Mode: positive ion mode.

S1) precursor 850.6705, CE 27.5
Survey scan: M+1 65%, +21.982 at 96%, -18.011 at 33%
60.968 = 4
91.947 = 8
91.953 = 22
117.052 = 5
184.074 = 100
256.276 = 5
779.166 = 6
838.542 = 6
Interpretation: [M+H]+ of PC O-42:5, C50H92NO7P (rule-based lipid annotation). Observed at 13.6 min.
Peaks: 184.074 C5H15NO4P+

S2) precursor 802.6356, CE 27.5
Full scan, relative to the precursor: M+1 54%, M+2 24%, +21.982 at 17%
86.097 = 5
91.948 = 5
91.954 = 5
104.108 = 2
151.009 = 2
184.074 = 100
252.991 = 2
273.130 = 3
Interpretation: phosphatidylcholine; PC 37:1; C45H88NO8P; [M+H]+. Only the total of carbons and double bonds is known. Observed at 13.7 min.
Peaks: 86.097 C5H12N+ | 184.074 C5H15NO4P+

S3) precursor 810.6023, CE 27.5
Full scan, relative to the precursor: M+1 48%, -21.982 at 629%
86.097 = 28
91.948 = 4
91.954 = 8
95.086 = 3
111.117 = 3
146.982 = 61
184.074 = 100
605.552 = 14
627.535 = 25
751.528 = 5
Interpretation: Ion formula C44H86NNaO8P+; adduct and structure open. Likely class: Glycerophospholipids. Observed at 13.7 min.
Peaks: 86.097 C5H12N+ | 146.982 C2H5NaO4P+ | 751.528 C41H77NaO8P+ (C3H9N lost)

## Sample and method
MS platform: Thermo Q Exactive Orbitrap
Run type: pooled QC
Sample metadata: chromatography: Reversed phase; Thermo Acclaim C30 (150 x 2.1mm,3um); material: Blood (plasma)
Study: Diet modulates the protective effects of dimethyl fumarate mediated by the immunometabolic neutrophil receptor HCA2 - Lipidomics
